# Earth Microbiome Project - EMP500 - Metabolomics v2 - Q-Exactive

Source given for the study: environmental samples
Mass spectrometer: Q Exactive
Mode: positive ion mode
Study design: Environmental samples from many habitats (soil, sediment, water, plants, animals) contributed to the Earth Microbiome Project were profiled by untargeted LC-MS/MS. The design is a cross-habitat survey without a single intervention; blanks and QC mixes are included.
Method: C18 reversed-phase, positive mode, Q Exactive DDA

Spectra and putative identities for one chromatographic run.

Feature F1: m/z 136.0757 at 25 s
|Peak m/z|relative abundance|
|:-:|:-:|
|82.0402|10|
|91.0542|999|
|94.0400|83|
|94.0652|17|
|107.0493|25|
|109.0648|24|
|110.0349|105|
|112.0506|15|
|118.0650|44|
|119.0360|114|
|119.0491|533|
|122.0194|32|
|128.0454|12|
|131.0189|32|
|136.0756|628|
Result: The ion is C8H10NO+. May be an in-source fragment. Estimated probability 1.00.
Fragment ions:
  136.0756: C8H10NO+ (precursor)
  119.0491: C8H7O+ (loss of NH3)
  118.0650: C8H8N+ (loss of H2O)
  91.0542: C7H7+ (loss of CH3NO)

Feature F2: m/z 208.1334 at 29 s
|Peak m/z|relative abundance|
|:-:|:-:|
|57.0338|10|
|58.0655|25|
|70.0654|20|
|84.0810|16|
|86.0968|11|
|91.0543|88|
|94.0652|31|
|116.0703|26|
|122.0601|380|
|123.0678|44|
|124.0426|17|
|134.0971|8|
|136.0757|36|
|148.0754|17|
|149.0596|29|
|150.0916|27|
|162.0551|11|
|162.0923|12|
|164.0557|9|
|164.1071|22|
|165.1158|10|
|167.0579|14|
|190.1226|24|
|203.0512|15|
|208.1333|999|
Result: The ion is C12H18NO2+. Likely class: Pyridines and derivatives. Estimated probability 0.98.
Fragment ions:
  208.1333: C12H18NO2+ (precursor)
  190.1226: C12H16NO+ (loss of H2O)
  164.1071: C10H14NO+ (loss of C2H4O)
  150.0916: C9H12NO+ (loss of C3H6O)
  149.0596: C9H9O2+ (loss of C3H9N)
  148.0754: C9H10NO+ (loss of C3H8O)
  136.0757: C8H10NO+ (loss of C4H8O)
  123.0678: C7H9NO+•
  122.0601: C7H8NO+ (loss of C5H10O)
  116.0703: C5H10NO2+ (loss of C7H8)
  94.0652: C6H8N+
  91.0543: C7H7+
  84.0810: C5H10N+
  70.0654: C4H8N+
  58.0655: C3H8N+

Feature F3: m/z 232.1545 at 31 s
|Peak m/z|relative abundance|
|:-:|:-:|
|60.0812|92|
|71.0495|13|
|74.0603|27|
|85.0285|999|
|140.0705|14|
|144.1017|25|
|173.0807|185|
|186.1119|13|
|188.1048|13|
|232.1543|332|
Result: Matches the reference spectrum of CAR 4:0: C11H22NO4, ion [M]+. Belongs to acylcarnitine.
Fragment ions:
  232.1543: C11H22NO4+ (precursor)
  173.0807: C8H13O4+ (loss of C3H9N)
  144.1017: C7H14NO2+ (loss of C4H8O2)
  85.0285: C4H5O2+
  71.0495: C4H7O+
  60.0812: C3H10N+

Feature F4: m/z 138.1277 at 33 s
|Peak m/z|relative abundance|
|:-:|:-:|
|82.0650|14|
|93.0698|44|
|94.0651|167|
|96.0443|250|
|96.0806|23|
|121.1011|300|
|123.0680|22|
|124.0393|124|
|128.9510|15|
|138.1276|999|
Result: The ion is C9H16N+. Estimated probability 0.99.
Fragment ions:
  138.1276: C9H16N+ (precursor)
  96.0806: C6H10N+ (loss of C3H6)
  94.0651: C6H8N+ (loss of C3H8)
  93.0698: C7H9+ (loss of C2H7N)
  82.0650: C5H8N+ (loss of C4H8)

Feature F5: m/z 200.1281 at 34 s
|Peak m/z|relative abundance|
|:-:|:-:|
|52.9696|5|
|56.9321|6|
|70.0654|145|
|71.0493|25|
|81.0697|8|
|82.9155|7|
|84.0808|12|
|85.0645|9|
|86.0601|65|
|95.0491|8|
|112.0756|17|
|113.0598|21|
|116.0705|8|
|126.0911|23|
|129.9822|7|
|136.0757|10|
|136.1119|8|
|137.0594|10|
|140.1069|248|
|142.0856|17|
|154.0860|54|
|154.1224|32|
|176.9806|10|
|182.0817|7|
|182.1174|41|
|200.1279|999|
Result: The ion is C10H18NO3+. Estimated probability 0.99.
Fragment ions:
  200.1279: C10H18NO3+ (precursor)
  182.1174: C10H16NO2+ (loss of H2O)
  154.1224: C9H16NO+ (loss of CH2O2)
  154.0860: C8H12NO2+ (loss of C2H6O)
  142.0856: C7H12NO2+ (loss of C3H6O)
  140.1069: C8H14NO+ (loss of C2H4O2)
  137.0594: C8H9O2+ (loss of C2H9NO)
  136.0757: C8H10NO+ (loss of C2H8O2)
  126.0911: C7H12NO+ (loss of C3H6O2)
  113.0598: C6H9O2+ (loss of C4H9NO)
  112.0756: C6H10NO+ (loss of C4H8O2)
  86.0601: C4H8NO+
  84.0808: C5H10N+
  71.0493: C4H7O+
  70.0654: C4H8N+

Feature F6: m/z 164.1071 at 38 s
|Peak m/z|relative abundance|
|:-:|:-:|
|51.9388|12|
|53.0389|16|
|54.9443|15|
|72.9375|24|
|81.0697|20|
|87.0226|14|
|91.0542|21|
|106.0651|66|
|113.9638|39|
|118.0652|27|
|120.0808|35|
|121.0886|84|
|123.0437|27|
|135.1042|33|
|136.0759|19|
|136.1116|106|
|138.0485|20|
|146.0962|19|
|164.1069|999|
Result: Likely formula C10H13NO ([M+H]+, ion C10H14NO+). Estimated probability 0.77.
Structure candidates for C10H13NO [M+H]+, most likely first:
  13% 2,3-Dihydro-5,6-dimethyl-1H-pyrrolizine-7-carboxaldehyde, Cc1c(C=O)c2n(c1C)CCC2
  10% 2,6-diethylpyridine-4-carbaldehyde, CCc1cc(C=O)cc(CC)n1
  77% other
Fragment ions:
  164.1069: C10H14NO+ (precursor)
  146.0962: C10H12N+ (loss of H2O)
  136.1116: C9H14N+ (loss of CO)
  136.0759: C8H10NO+ (loss of C2H4)
  135.1042: C9H13N+•
  120.0808: C8H10N+ (loss of C2H4O)
  118.0652: C8H8N+ (loss of C2H6O)
  106.0651: C7H8N+ (loss of C3H6O)
  91.0542: C7H7+ (loss of C3H7NO)
  81.0697: C6H9+ (loss of C4H5NO)
  53.0389: C4H5+

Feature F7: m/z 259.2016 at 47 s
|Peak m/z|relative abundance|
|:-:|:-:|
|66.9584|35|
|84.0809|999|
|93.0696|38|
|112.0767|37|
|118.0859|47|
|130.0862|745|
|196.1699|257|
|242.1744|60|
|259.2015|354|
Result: Likely formula C13H26N2O3 ([M+H]+, ion C13H27N2O3+). Likely class: Carboxylic acids and derivatives. Estimated probability 0.98.
Fragment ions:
  259.2015: C13H27N2O3+ (precursor)
  242.1744: C13H24NO3+ (loss of NH3)
  196.1699: C12H22NO+ (loss of CH5NO2)
  130.0862: C6H12NO2+
  118.0859: C5H12NO2+
  84.0809: C5H10N+

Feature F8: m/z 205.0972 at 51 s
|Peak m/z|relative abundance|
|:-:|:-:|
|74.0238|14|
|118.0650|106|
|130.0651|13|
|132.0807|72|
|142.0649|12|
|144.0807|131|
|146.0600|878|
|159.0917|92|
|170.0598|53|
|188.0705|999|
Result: Putatively Tryptophan (C11H12N2O2, [M+H]+): NC(Cc1c[nH]c2ccccc12)C(=O)O Could also be O=C(O)CNCc1c[nH]c2ccccc12. (Organoheterocyclic compounds > Indoles and derivatives).
Fragment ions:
  188.0705: C11H10NO2+ (loss of NH3)
  170.0598: C11H8NO+ (loss of H2O + NH3)
  159.0917: C10H11N2+ (loss of CH2O2)
  146.0600: C9H8NO+ (loss of C2H5NO)
  144.0807: C10H10N+ (loss of CH3NO2)
  142.0649: C10H8N+ (loss of CH5NO2)
  132.0807: C9H10N+ (loss of C2H3NO2)
  130.0651: C9H8N+ (loss of C2H5NO2)
  118.0650: C8H8N+ (loss of C3H5NO2)
  74.0238: C2H4NO2+

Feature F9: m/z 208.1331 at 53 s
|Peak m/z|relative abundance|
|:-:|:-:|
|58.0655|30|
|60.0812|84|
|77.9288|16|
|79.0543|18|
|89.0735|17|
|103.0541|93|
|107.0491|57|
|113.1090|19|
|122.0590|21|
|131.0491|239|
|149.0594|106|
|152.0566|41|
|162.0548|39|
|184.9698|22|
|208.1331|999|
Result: The ion is C12H18NO2+. Estimated probability 1.00.
Fragment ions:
  208.1331: C12H18NO2+ (precursor)
  149.0594: C9H9O2+ (loss of C3H9N)
  131.0491: C9H7O+ (loss of C3H11NO)
  107.0491: C7H7O+
  103.0541: C8H7+
  79.0543: C6H7+
  60.0812: C3H10N+
  58.0655: C3H8N+

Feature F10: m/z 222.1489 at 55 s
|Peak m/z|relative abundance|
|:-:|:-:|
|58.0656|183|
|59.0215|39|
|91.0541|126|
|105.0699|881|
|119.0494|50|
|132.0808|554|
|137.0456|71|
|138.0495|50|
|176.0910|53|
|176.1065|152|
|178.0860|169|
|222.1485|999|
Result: The ion is C13H20NO2+. Estimated probability 0.99.
Fragment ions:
  222.1485: C13H20NO2+ (precursor)
  178.0860: C10H12NO2+ (loss of C3H8)
  176.1065: C11H14NO+ (loss of C2H6O)
  132.0808: C9H10N+ (loss of C4H10O2)
  119.0494: C8H7O+
  105.0699: C8H9+
  91.0541: C7H7+
  58.0656: C3H8N+

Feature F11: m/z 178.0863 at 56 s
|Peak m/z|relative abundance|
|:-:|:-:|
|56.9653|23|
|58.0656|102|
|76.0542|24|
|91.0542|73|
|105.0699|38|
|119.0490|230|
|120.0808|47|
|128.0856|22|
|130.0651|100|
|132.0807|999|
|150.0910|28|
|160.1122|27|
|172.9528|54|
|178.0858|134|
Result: The ion is C10H12NO2+. Estimated probability 1.00.
Fragment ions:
  178.0858: C10H12NO2+ (precursor)
  132.0807: C9H10N+ (loss of CH2O2)
  130.0651: C9H8N+ (loss of CH4O2)
  120.0808: C8H10N+ (loss of C2H2O2)
  119.0490: C8H7O+ (loss of C2H5NO)
  91.0542: C7H7+ (loss of C3H5NO2)
  58.0656: C3H8N+

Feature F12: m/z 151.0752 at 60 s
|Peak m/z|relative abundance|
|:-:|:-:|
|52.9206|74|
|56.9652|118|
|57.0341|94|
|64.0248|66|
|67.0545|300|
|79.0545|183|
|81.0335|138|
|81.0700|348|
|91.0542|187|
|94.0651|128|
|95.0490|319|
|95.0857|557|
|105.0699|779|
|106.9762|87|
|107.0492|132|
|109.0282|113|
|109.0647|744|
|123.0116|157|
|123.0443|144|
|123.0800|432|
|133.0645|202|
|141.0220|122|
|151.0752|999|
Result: The ion is C9H11O2+. Estimated probability 1.00.
Fragment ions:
  151.0752: C9H11O2+ (precursor)
  133.0645: C9H9O+ (loss of H2O)
  123.0800: C8H11O+ (loss of CO)
  123.0443: C7H7O2+ (loss of C2H4)
  109.0647: C7H9O+ (loss of C2H2O)
  109.0282: C6H5O2+ (loss of C3H6)
  107.0492: C7H7O+ (loss of C2H4O)
  105.0699: C8H9+ (loss of CH2O2)
  95.0857: C7H11+ (loss of C2O2)
  95.0490: C6H7O+ (loss of C3H4O)
  91.0542: C7H7+ (loss of C2H4O2)
  81.0700: C6H9+ (loss of C3H2O2)
  81.0335: C5H5O+ (loss of C4H6O)
  79.0545: C6H7+ (loss of C3H4O2)
  67.0545: C5H7+ (loss of C4H4O2)
  57.0341: C3H5O+ (loss of C6H6O)

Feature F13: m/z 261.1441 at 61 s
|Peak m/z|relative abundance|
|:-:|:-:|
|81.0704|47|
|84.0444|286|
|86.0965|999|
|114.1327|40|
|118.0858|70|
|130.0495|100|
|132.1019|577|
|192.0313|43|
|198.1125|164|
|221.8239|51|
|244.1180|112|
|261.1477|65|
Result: Level 2: gamma-Glutamylleucine | C11H20N2O5 | [M+H]+ | C(CC(N)C(=O)O)C(=O)NC(CC(C)C)C(=O)O Regioisomers cannot be ruled out by MS2. Class: Carboxylic acids and derivatives.
Fragment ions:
  244.1180: C11H18NO5+ (loss of NH3)
  198.1125: C10H16NO3+ (loss of CH5NO2)
  132.1019: C6H14NO2+
  130.0495: C5H8NO3+
  86.0965: C5H12N+
  84.0444: C4H6NO+

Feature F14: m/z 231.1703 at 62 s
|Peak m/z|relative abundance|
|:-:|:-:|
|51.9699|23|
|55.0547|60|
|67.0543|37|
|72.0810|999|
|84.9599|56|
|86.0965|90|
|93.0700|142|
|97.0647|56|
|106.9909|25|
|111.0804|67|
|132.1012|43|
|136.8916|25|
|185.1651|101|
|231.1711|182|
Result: Likely formula C11H22N2O3 ([M+H]+, ion C11H23N2O3+). Likely class: Carboxylic acids and derivatives. Estimated probability 0.97.
Structure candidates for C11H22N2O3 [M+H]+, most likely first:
  8% Valylleucine, CC(C)CC(NC(=O)C(N)C(C)C)C(=O)O
  5% ValylIsoleucine, CCC(C)C(NC(=O)C(N)C(C)C)C(=O)O
  87% other
Fragment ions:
  231.1711: C11H23N2O3+ (precursor)
  185.1651: C10H21N2O+ (loss of CH2O2)
  132.1012: C6H14NO2+ (loss of C5H9NO)
  111.0804: C7H11O+
  97.0647: C6H9O+
  93.0700: C7H9+
  86.0965: C5H12N+
  72.0810: C4H10N+
  55.0547: C4H7+

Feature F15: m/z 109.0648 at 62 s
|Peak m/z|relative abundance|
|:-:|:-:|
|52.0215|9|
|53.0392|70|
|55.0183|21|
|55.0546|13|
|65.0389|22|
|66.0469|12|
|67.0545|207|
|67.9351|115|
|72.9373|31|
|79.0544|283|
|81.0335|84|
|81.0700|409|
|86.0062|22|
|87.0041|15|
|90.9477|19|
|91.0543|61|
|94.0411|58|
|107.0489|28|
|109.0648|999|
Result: The ion is C7H9O+. Estimated probability 1.00.
Fragment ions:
  109.0648: C7H9O+ (precursor)
  94.0411: C6H6O+•
  91.0543: C7H7+ (loss of H2O)
  81.0700: C6H9+ (loss of CO)
  81.0335: C5H5O+ (loss of C2H4)
  79.0544: C6H7+ (loss of CH2O)
  67.0545: C5H7+ (loss of C2H2O)
  65.0389: C5H5+ (loss of C2H4O)
  55.0183: C3H3O+ (loss of C4H6)
  53.0392: C4H5+ (loss of C3H4O)

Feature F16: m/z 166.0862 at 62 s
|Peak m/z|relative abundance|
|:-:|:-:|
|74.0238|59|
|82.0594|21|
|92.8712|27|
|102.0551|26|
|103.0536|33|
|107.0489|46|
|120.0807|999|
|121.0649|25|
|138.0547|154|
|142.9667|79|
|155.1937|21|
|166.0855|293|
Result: The ion is C9H12NO2+. Likely class: Carboxylic acids and derivatives. Estimated probability 1.00.
Fragment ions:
  166.0855: C9H12NO2+ (precursor)
  138.0547: C7H8NO2+ (loss of C2H4)
  120.0807: C8H10N+ (loss of CH2O2)
  107.0489: C7H7O+ (loss of C2H5NO)
  74.0238: C2H4NO2+ (loss of C7H8)

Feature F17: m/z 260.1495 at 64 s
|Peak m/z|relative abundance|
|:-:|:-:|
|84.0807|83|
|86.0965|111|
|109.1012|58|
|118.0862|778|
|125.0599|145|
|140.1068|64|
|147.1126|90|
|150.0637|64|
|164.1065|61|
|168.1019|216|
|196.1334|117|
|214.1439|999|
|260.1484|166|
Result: Likely formula C12H21NO5 ([M+H]+, ion C12H22NO5+). Likely class: Carboxylic acids and derivatives. Estimated probability 0.97.
Structure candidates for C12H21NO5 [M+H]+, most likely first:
  17% CC(C)C(NC(=O)CCCCCC(=O)O)C(=O)O (in silico)
  83% other
Fragment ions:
  260.1484: C12H22NO5+ (precursor)
  214.1439: C11H20NO3+ (loss of CH2O2)
  196.1334: C11H18NO2+ (loss of CH2O2 + H2O)
  168.1019: C9H14NO2+ (loss of C3H8O3)
  164.1065: C10H14NO+ (loss of C2H8O4)
  140.1068: C8H14NO+
  125.0599: C7H9O2+
  118.0862: C5H12NO2+
  109.1012: C8H13+
  86.0965: C5H12N+
  84.0807: C5H10N+

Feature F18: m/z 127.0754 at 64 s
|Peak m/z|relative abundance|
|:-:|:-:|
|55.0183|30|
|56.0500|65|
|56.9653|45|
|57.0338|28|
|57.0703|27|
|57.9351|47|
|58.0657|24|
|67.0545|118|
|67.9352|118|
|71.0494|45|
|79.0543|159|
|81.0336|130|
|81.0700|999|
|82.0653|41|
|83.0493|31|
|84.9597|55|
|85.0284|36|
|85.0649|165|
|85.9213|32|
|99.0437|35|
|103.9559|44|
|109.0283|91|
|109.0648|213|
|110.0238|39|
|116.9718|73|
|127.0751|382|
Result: Likely formula C7H10O2 ([M+H]+, ion C7H11O2+). Estimated probability 0.95.
Fragment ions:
  127.0751: C7H11O2+ (precursor)
  109.0648: C7H9O+ (loss of H2O)
  85.0649: C5H9O+ (loss of C2H2O)
  81.0700: C6H9+ (loss of CH2O2)
  81.0336: C5H5O+ (loss of C2H6O)
  79.0543: C6H7+ (loss of CH4O2)
  71.0494: C4H7O+ (loss of C3H4O)
  67.0545: C5H7+ (loss of C2H4O2)

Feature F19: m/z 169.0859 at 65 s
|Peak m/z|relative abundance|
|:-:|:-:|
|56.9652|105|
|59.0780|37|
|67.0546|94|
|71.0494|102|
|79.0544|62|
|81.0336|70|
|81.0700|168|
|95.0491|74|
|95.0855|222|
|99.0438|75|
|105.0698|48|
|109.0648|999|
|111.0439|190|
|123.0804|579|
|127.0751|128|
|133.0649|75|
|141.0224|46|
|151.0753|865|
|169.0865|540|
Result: The ion is C9H13O3+. Estimated probability 1.00.
Structure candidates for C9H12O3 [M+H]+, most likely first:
  18% 3-methyl-2-(3-oxobutyl)-2H-furan-5-one, CC(=O)CCC1OC(=O)C=C1C
  4% Epoxyoxophorone, CC1(C)CC(=O)C2OC2(C)C1=O
  3% 2-(3-oxobutyl)cyclopentane-1,3-dione, CC(=O)CCC1C(=O)CCC1=O
  3% CC(=O)CCC1=C(C)COC1=O (in silico)
  72% other
Fragment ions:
  169.0865: C9H13O3+ (precursor)
  151.0753: C9H11O2+ (loss of H2O)
  133.0649: C9H9O+ (loss of 2 H2O)
  127.0751: C7H11O2+ (loss of C2H2O)
  123.0804: C8H11O+ (loss of CH2O2)
  111.0439: C6H7O2+ (loss of C3H6O)
  109.0648: C7H9O+ (loss of C2H4O2)
  105.0698: C8H9+ (loss of CH2O2 + H2O)
  99.0438: C5H7O2+ (loss of C4H6O)
  95.0855: C7H11+ (loss of C2H2O3)
  95.0491: C6H7O+ (loss of C3H6O2)
  81.0700: C6H9+ (loss of C3H4O3)
  81.0336: C5H5O+ (loss of C4H8O2)
  79.0544: C6H7+ (loss of C3H6O3)
  71.0494: C4H7O+ (loss of C5H6O2)
  67.0546: C5H7+

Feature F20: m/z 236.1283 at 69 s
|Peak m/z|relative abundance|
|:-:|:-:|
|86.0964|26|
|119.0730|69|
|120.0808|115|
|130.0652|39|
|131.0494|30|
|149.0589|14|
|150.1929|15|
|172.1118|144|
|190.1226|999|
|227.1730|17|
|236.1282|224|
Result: Likely formula C13H17NO3 ([M+H]+, ion C13H18NO3+). Likely class: Carboxylic acids and derivatives. Estimated probability 0.98.
Structure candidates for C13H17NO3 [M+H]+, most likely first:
  19% CC(=O)C(C)NC(Cc1ccccc1)C(=O)O (in silico)
  81% other
Fragment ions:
  236.1282: C13H18NO3+ (precursor)
  190.1226: C12H16NO+ (loss of CH2O2)
  172.1118: C12H14N+ (loss of CH2O2 + H2O)
  120.0808: C8H10N+

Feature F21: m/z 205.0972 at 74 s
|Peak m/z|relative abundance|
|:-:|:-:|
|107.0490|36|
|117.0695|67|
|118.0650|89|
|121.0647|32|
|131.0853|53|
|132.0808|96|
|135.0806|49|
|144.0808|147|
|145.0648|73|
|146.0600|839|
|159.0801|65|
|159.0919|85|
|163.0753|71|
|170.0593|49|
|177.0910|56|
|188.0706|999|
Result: [M+H]+, C11H12N2O2, NC(Cc1c[nH]c2ccccc12)C(=O)O, Tryptophan [level 2] The isomer O=C(O)CNCc1c[nH]c2ccccc12 fits about as well. Belongs to Organoheterocyclic compounds / Indoles and derivatives.
Fragment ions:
  188.0706: C11H10NO2+ (loss of NH3)
  170.0593: C11H8NO+ (loss of H2O + NH3)
  159.0919: C10H11N2+ (loss of CH2O2)
  146.0600: C9H8NO+ (loss of C2H5NO)
  144.0808: C10H10N+ (loss of CH3NO2)
  132.0808: C9H10N+ (loss of C2H3NO2)
  118.0650: C8H8N+ (loss of C3H5NO2)

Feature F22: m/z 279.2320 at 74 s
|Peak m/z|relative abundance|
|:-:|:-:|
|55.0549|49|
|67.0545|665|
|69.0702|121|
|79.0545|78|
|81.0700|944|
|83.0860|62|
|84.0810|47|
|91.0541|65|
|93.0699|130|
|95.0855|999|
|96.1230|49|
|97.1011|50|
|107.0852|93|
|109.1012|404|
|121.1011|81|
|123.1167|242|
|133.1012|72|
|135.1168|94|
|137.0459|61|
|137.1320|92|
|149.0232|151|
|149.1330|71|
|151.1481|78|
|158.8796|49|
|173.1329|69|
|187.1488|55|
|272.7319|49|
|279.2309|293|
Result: The ion is C18H31O2+. Likely class: Fatty Acyls. Estimated probability 1.00.
Fragment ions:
  279.2309: C18H31O2+ (precursor)
  151.1481: C11H19+
  149.1330: C11H17+
  137.1320: C10H17+
  135.1168: C10H15+
  123.1167: C9H15+
  109.1012: C8H13+
  107.0852: C8H11+
  97.1011: C7H13+
  95.0855: C7H11+
  93.0699: C7H9+
  91.0541: C7H7+
  83.0860: C6H11+
  81.0700: C6H9+
  79.0545: C6H7+
  69.0702: C5H9+
  67.0545: C5H7+
  55.0549: C4H7+
